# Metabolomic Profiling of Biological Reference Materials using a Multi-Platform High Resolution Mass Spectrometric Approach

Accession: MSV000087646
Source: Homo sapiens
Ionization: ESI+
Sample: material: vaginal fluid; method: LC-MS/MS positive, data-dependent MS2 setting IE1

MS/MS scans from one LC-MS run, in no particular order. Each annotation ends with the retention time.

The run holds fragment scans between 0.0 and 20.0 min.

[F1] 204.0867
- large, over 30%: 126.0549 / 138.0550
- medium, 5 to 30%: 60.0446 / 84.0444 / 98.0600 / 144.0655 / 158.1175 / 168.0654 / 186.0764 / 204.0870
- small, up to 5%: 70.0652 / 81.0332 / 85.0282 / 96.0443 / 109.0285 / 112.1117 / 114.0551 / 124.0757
Composition C8H14NO5+; not identified further. Class: Organooxygen compounds. Confidence 1.00. It comes off at 7.20 min.
Peaks: 60.0446: C2H6NO+ (loss of C6H8O4) | 84.0444: C4H6NO+ (loss of C4H8O4) | 98.0600: C5H8NO+ (loss of C3H6O4) | 124.0757: C7H10NO+ (loss of CH4O4) | 126.0549: C6H8NO2+ (loss of C2H6O3) | 138.0550: C7H8NO2+ (loss of CH6O3) | 144.0655: C6H10NO3+ (loss of C2H4O2) | 168.0654: C8H10NO3+ (loss of 2 H2O) | 186.0764: C8H12NO4+ (loss of H2O) | 204.0870: precursor

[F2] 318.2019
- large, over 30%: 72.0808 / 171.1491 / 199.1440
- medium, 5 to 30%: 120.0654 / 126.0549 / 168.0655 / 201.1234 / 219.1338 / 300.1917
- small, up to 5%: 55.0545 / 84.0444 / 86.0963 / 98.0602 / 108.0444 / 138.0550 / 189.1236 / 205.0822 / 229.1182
C14H28N3O5+; most likely C14H27N3O5 as [M+H]+. No structure assigned. Confidence 0.92. It comes off at 7.19 min.
Peaks: 72.0808: C4H10N+ | 86.0963: C5H12N+ | 108.0444: C6H6NO+ | 120.0654: C4H10NO3+ (loss of C10H18N2O2) | 126.0549: C6H8NO2+ (loss of C8H20N2O3) | 168.0655: C8H10NO3+ (loss of C6H18N2O2) | 171.1491: C9H19N2O+ (loss of C5H9NO4) | 199.1440: C10H19N2O2+ (loss of C4H9NO3) | 201.1234: C9H17N2O3+ (loss of C5H11NO2) | 219.1338: C9H19N2O4+ (loss of C5H9NO) | 300.1917: C14H26N3O4+ (loss of H2O)

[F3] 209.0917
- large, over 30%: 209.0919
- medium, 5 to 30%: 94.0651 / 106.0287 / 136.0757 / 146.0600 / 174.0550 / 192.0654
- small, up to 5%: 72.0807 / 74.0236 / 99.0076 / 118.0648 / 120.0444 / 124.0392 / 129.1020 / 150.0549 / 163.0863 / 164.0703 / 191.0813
Composition C10H13N2O3+; not identified further. Class: Organooxygen compounds. Possibly formed in the source. Confidence 1.00. It comes off at 7.40 min.
Peaks: 72.0807: C4H10N+ (loss of C6H3NO3) | 74.0236: C2H4NO2+ (loss of C8H9NO) | 94.0651: C6H8N+ (loss of C4H5NO3) | 106.0287: C6H4NO+ (loss of C4H9NO2) | 120.0444: C7H6NO+ (loss of C3H7NO2) | 124.0392: C6H6NO2+ (loss of C4H7NO) | 136.0757: C8H10NO+ (loss of C2H3NO2) | 146.0600: C9H8NO+ (loss of CH5NO2) | 150.0549: C8H8NO2+ (loss of C2H5NO) | 163.0863: C9H11N2O+ (loss of CH2O2) | 174.0550: C10H8NO2+ (loss of H2O + NH3) | 191.0813: C10H11N2O2+ (loss of H2O) | 192.0654: C10H10NO3+ (loss of NH3) | 209.0919: precursor

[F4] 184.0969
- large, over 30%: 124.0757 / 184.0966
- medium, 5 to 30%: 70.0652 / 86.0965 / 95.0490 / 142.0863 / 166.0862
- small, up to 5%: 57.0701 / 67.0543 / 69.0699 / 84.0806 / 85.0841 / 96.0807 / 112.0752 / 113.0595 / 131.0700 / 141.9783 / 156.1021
Composition C9H14NO3+; not identified further. Confidence 1.00. It comes off at 7.72 min.
Peaks: 57.0701: C4H9+ (loss of C5H5NO3) | 67.0543: C5H7+ (loss of C4H7NO3) | 70.0652: C4H8N+ (loss of C5H6O3) | 84.0806: C5H10N+ (loss of C4H4O3) | 86.0965: C5H12N+ (loss of C4H2O3) | 95.0490: C6H7O+ (loss of C3H7NO2) | 113.0595: C6H9O2+ (loss of C3H5NO) | 124.0757: C7H10NO+ (loss of C2H4O2) | 142.0863: C7H12NO2+ (loss of C2H2O) | 156.1021: C8H14NO2+ (loss of CO) | 166.0862: C9H12NO2+ (loss of H2O) | 184.0966: precursor

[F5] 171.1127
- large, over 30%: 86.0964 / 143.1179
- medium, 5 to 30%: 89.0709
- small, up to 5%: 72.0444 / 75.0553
Composition C8H15N2O2+; not identified further. Possibly formed in the source. Confidence 1.00. It comes off at 7.45 min.
Peaks: 86.0964: C5H12N+ (loss of C3H3NO2) | 89.0709: C3H9N2O+ (loss of C5H6O) | 143.1179: C7H15N2O+ (loss of CO)

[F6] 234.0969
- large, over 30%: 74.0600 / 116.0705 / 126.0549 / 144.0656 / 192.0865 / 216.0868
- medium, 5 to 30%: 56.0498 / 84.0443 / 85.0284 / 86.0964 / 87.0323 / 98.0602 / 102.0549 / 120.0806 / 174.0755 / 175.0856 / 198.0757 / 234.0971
C9H16NO6+; most likely C9H15NO6 as [M+H]+. No structure assigned. Class: Carboxylic acids and derivatives. Confidence 0.97. It comes off at 7.92 min.
Structure candidates for C9H15NO6 [M+H]+, most likely first: 0.21 CC(=O)NC(C(=O)OC(C)C(=O)O)C(C)O (in silico) | 0.79 other
Peaks: 56.0498: C3H6N+ (loss of C6H10O6) | 74.0600: C3H8NO+ (loss of C6H8O5) | 84.0443: C4H6NO+ (loss of C5H10O5) | 85.0284: C4H5O2+ (loss of C5H11NO4) | 86.0964: C5H12N+ (loss of C4H4O6) | 98.0602: C5H8NO+ (loss of C4H8O5) | 102.0549: C4H8NO2+ (loss of C5H8O4) | 116.0705: C5H10NO2+ (loss of C4H6O4) | 120.0806: C8H10N+ (loss of CH6O6) | 126.0549: C6H8NO2+ (loss of C3H8O4) | 144.0656: C6H10NO3+ (loss of C3H6O3) | 174.0755: C7H12NO4+ (loss of C2H4O2) | 192.0865: C7H14NO5+ (loss of C2H2O) | 198.0757: C9H12NO4+ (loss of 2 H2O) | 216.0868: C9H14NO5+ (loss of H2O) | 234.0971: precursor

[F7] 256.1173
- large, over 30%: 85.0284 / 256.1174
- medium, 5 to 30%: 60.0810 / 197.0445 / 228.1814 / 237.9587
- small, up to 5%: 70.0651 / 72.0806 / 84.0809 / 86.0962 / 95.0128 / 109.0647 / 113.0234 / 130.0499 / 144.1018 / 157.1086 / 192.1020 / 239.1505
Composition C12H18NO5+; not identified further. Confidence 0.99. It comes off at 7.41 min.
Peaks: 60.0810: C3H10N+ (loss of C9H8O5) | 85.0284: C4H5O2+ (loss of C8H13NO3) | 113.0234: C5H5O3+ (loss of C7H13NO2) | 197.0445: C9H9O5+ (loss of C3H9N) | 256.1174: precursor

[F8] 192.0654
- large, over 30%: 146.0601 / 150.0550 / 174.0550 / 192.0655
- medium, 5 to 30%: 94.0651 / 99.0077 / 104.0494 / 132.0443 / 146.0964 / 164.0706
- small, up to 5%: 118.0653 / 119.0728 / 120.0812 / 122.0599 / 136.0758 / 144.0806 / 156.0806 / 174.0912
Composition C10H10NO3+; not identified further. Confidence 1.00. It comes off at 7.45 min.
Peaks: 94.0651: C6H8N+ (loss of C4H2O3) | 99.0077: C4H3O3+ (loss of C6H7N) | 104.0494: C7H6N+ (loss of C3H4O3) | 132.0443: C8H6NO+ (loss of C2H4O2) | 136.0758: C8H10NO+ (loss of C2O2) | 146.0601: C9H8NO+ (loss of CH2O2) | 150.0550: C8H8NO2+ (loss of C2H2O) | 164.0706: C9H10NO2+ (loss of CO) | 174.0550: C10H8NO2+ (loss of H2O) | 192.0655: precursor

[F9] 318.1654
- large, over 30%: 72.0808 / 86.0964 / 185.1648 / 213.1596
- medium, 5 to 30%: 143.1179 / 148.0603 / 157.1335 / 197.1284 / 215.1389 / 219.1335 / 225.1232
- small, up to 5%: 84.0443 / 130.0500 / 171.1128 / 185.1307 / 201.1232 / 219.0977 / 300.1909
C13H24N3O6+; most likely C13H23N3O6 as [M+H]+. No structure assigned. Class: Polypeptides. Confidence 0.95. It comes off at 7.37 min.
Peaks: 72.0808: C4H10N+ | 86.0964: C5H12N+ | 143.1179: C7H15N2O+ (loss of C6H9NO5) | 148.0603: C5H10NO4+ (loss of C8H14N2O2) | 157.1335: C8H17N2O+ (loss of C5H7NO5) | 171.1128: C8H15N2O2+ (loss of C5H9NO4) | 185.1648: C10H21N2O+ (loss of C3H3NO5) | 197.1284: C10H17N2O2+ (loss of C3H7NO4) | 213.1596: C11H21N2O2+ (loss of C2H3NO4) | 215.1389: C10H19N2O3+ (loss of C3H5NO3) | 219.0977: C8H15N2O5+ (loss of C5H9NO) | 219.1335: C9H19N2O4+ (loss of C4H5NO2) | 225.1232: C11H17N2O3+ (loss of C2H7NO3)

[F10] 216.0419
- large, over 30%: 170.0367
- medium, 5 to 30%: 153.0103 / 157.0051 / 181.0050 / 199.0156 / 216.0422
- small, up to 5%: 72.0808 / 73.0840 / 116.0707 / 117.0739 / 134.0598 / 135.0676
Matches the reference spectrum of 3-Chlorotyrosine. Formula C9H10ClNO3, ion [M+H]+, structure O=C(O)C(N)Cc1ccc(O)c(Cl)c1. It comes off at 7.34 min.
Peaks: 134.0598: C8H8NO+ (loss of CH3ClO2) | 153.0103: C8H6ClO+ (loss of CH5NO2) | 157.0051: C7H6ClO2+ (loss of C2H5NO) | 170.0367: C8H9ClNO+ (loss of CH2O2) | 181.0050: C9H6ClO2+ (loss of H2O + NH3) | 199.0156: C9H8ClO3+ (loss of NH3) | 216.0422: precursor

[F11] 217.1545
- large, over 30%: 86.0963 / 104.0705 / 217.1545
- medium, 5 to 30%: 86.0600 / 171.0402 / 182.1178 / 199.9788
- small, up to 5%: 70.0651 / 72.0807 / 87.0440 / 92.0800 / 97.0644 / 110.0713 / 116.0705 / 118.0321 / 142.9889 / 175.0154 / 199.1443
C10H21N2O3+; most likely C10H20N2O3 as [M+H]+. No structure assigned. Class: Carboxylic acids and derivatives. Confidence 0.99. It comes off at 7.93 min.
Peaks: 86.0600: C4H8NO+ (loss of C6H13NO2) | 86.0963: C5H12N+ (loss of C5H9NO3) | 87.0440: C4H7O2+ (loss of C6H14N2O) | 104.0705: C4H10NO2+ (loss of C6H11NO) | 182.1178: C10H16NO2+ (loss of H2O + NH3) | 199.1443: C10H19N2O2+ (loss of H2O) | 217.1545: precursor

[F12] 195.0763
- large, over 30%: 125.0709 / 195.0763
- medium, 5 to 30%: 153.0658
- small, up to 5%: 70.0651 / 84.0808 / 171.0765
Composition C9H11N2O3+; not identified further. Confidence 1.00. It comes off at 7.00 min.
Peaks: 125.0709: C6H9N2O+ (loss of C3H2O2) | 153.0658: C7H9N2O2+ (loss of C2H2O) | 195.0763: precursor

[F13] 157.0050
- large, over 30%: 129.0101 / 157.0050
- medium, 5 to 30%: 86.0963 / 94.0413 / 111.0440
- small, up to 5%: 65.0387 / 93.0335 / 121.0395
Composition C7H6ClO2+; not identified further. Possibly formed in the source. Confidence 0.99. It comes off at 7.28 min.
Peaks: 65.0387: C5H5+ (loss of C2HClO2) | 94.0413: C6H6O+• | 129.0101: C6H6ClO+ (loss of CO) | 157.0050: precursor

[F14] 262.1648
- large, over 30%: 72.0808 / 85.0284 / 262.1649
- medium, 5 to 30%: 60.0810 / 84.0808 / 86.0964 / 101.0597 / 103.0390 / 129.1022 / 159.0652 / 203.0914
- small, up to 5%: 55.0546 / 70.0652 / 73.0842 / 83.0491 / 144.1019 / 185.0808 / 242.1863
Fragments are those of a acylcarnitine. Mass fits CAR 5:0;O, C12H23NO5, as [M+H]+. It comes off at 7.03 min.
Peaks: 55.0546: C4H7+ | 60.0810: C3H10N+ | 70.0652: C4H8N+ (loss of C8H16O5) | 72.0808: C4H10N+ (loss of C8H14O5) | 83.0491: C5H7O+ (loss of C7H17NO4) | 84.0808: C5H10N+ (loss of C7H14O5) | 85.0284: C4H5O2+ (loss of C8H19NO3) | 86.0964: C5H12N+ (loss of C7H12O5) | 101.0597: C5H9O2+ (loss of C7H15NO3) | 103.0390: C4H7O3+ (loss of C8H17NO2) | 144.1019: C7H14NO2+ (loss of C5H10O3) | 159.0652: C7H11O4+ (loss of C5H13NO) | 203.0914: C9H15O5+ (loss of C3H9N) | 262.1649: precursor

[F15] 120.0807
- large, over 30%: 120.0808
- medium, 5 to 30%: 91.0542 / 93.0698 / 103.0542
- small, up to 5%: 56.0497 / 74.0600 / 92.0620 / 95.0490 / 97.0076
Composition C8H10N+; not identified further. Confidence 1.00. It comes off at 7.62 min.
Peaks: 91.0542: C7H7+ (loss of CH3N) | 93.0698: C7H9+ (loss of HCN) | 103.0542: C8H7+ (loss of NH3) | 120.0808: precursor

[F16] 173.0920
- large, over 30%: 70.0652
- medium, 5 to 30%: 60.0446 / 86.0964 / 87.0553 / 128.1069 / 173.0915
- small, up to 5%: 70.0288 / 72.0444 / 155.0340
Composition C7H13N2O3+; not identified further. Confidence 1.00. It comes off at 7.55 min.
Peaks: 60.0446: C2H6NO+ (loss of C5H7NO2) | 70.0652: C4H8N+ (loss of C3H5NO3) | 86.0964: C5H12N+ (loss of C2HNO3) | 87.0553: C3H7N2O+ (loss of C4H6O2) | 173.0915: precursor

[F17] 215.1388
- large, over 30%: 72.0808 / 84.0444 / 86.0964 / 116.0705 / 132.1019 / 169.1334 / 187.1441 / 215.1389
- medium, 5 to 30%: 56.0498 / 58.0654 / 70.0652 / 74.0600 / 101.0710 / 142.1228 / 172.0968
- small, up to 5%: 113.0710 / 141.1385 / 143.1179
Composition C10H19N2O3+; not identified further. Class: Carboxylic acids and derivatives. Possibly formed in the source. Confidence 1.00. It comes off at 7.56 min.
Peaks: 56.0498: C3H6N+ (loss of C7H13NO3) | 58.0654: C3H8N+ (loss of C7H11NO3) | 70.0652: C4H8N+ (loss of C6H11NO3) | 72.0808: C4H10N+ (loss of C6H9NO3) | 74.0600: C3H8NO+ (loss of C7H11NO2) | 84.0444: C4H6NO+ (loss of C6H13NO2) | 86.0964: C5H12N+ (loss of C5H7NO3) | 101.0710: C4H9N2O+ (loss of C6H10O2) | 116.0705: C5H10NO2+ (loss of C5H9NO) | 132.1019: C6H14NO2+ (loss of C4H5NO) | 141.1385: C8H17N2+ (loss of C2H2O3) | 142.1228: C8H16NO+ (loss of C2H3NO2) | 169.1334: C9H17N2O+ (loss of CH2O2) | 172.0968: C8H14NO3+ (loss of C2H5N) | 187.1441: C9H19N2O2+ (loss of CO) | 215.1389: precursor

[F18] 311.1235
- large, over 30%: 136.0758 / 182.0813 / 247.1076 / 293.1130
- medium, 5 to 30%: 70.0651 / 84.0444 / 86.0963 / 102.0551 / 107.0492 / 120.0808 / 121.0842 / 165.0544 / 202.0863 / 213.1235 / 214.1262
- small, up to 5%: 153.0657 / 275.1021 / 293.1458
Level 3: C14H18N2O6 | [M+H]+ | alpha-Glutamyl-Tyrosine or isomer | NC(CCC(=O)O)C(O)=NC(Cc1ccc(O)cc1)C(=O)O. Class: Organic acids and derivatives / Carboxylic acids and derivatives. It comes off at 7.12 min.
Peaks: 84.0444: C4H6NO+ | 102.0551: C4H8NO2+ | 136.0758: C8H10NO+ (loss of C6H9NO5) | 153.0657: C7H9N2O2+ (loss of C7H10O4) | 165.0544: C9H9O3+ (loss of C5H10N2O3) | 182.0813: C9H12NO3+ (loss of C5H7NO3) | 202.0863: C12H12NO2+ (loss of C2H7NO4) | 247.1076: C13H15N2O3+ (loss of CH2O2 + H2O) | 293.1130: C14H17N2O5+ (loss of H2O)

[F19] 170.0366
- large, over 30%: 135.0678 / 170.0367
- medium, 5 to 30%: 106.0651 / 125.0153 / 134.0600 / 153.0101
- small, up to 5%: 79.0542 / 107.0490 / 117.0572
Composition C8H9ClNO+; not identified further. Possibly formed in the source. Confidence 1.00. It comes off at 7.34 min.
Peaks: 106.0651: C7H8N+ (loss of CHClO) | 125.0153: C7H6Cl+ (loss of CH3NO) | 134.0600: C8H8NO+ (loss of HCl) | 135.0678: C8H9NO+• | 153.0101: C8H6ClO+ (loss of NH3) | 170.0367: precursor

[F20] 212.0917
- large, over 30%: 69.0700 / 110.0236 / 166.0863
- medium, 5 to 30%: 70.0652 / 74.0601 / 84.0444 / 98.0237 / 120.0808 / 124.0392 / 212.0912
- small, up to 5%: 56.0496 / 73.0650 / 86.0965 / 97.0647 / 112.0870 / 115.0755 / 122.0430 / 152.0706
Composition C10H14NO4+; not identified further. Class: Carboxylic acids and derivatives. Confidence 1.00. It comes off at 7.63 min.
Peaks: 69.0700: C5H9+ (loss of C5H5NO4) | 70.0652: C4H8N+ (loss of C6H6O4) | 74.0601: C3H8NO+ (loss of C7H6O3) | 84.0444: C4H6NO+ (loss of C6H8O3) | 97.0647: C6H9O+ (loss of C4H5NO3) | 98.0237: C4H4NO2+ (loss of C6H10O2) | 110.0236: C5H4NO2+ (loss of C5H10O2) | 120.0808: C8H10N+ (loss of C2H4O4) | 124.0392: C6H6NO2+ (loss of C4H8O2) | 166.0863: C9H12NO2+ (loss of CH2O2) | 212.0912: precursor

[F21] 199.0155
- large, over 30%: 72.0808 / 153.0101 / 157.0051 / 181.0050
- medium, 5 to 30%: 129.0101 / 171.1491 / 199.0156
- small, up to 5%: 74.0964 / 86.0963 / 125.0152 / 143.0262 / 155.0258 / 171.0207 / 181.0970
Composition C9H8ClO3+; not identified further. Confidence 1.00. It comes off at 7.35 min.
Peaks: 129.0101: C6H6ClO+ (loss of C3H2O2) | 153.0101: C8H6ClO+ (loss of CH2O2) | 157.0051: C7H6ClO2+ (loss of C2H2O) | 181.0050: C9H6ClO2+ (loss of H2O) | 199.0156: precursor

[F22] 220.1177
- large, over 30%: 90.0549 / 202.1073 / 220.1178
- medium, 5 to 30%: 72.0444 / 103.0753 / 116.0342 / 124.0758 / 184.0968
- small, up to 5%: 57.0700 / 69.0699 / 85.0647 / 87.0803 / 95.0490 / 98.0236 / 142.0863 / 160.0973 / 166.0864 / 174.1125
Putatively pantothenic acid (C9H17NO5, [M+H]+): CC(C)(CO)C(O)C(=O)NCCC(=O)O. It comes off at 7.70 min.
Peaks: 57.0700: C4H9+ (loss of C5H9NO5) | 69.0699: C5H9+ (loss of C4H9NO5) | 72.0444: C3H6NO+ (loss of C6H12O4) | 85.0647: C5H9O+ (loss of C4H9NO4) | 87.0803: C5H11O+ (loss of C4H7NO4) | 90.0549: C3H8NO2+ (loss of C6H10O3) | 95.0490: C6H7O+ (loss of C3H11NO4) | 98.0236: C4H4NO2+ (loss of C5H14O3) | 103.0753: C5H11O2+ from *C(O)C(C)(C)CO | 116.0342: C4H6NO3+ from *C(=O)NCCC(=O)O | 124.0758: C7H10NO+ (loss of C2H8O4) | 142.0863: C7H12NO2+ (loss of C2H6O3) | 160.0973: C7H14NO3+ from *CNC(=O)C(O)C(C)(C)CO | 166.0864: C9H12NO2+ (loss of 3 H2O) | 174.1125: C8H16NO3+ (loss of CH2O2) | 184.0968: C9H14NO3+ (loss of 2 H2O) | 202.1073: C9H16NO4+ (loss of H2O) | 220.1178: precursor

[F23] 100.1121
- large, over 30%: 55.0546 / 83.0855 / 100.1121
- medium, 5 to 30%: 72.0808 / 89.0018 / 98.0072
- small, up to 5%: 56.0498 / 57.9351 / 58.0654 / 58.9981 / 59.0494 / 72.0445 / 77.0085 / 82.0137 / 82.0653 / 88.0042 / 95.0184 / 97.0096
Composition C6H14N+; not identified further. Confidence 1.00. It comes off at 7.06 min.
Peaks: 55.0546: C4H7+ (loss of C2H7N) | 72.0808: C4H10N+ (loss of C2H4) | 83.0855: C6H11+ (loss of NH3) | 100.1121: precursor

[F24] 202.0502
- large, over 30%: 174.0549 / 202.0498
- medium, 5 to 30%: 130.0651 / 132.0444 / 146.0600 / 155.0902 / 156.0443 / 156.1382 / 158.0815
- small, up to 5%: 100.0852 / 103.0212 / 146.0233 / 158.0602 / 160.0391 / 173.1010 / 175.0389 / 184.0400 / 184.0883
Composition C11H8NO3+; not identified further. Confidence 1.00. It comes off at 7.41 min.
Peaks: 130.0651: C9H8N+ (loss of C2O3) | 132.0444: C8H6NO+ (loss of C3H2O2) | 146.0600: C9H8NO+ (loss of C2O2) | 156.0443: C10H6NO+ (loss of CH2O2) | 158.0602: C10H8NO+ (loss of CO2) | 174.0549: C10H8NO2+ (loss of CO) | 202.0498: precursor
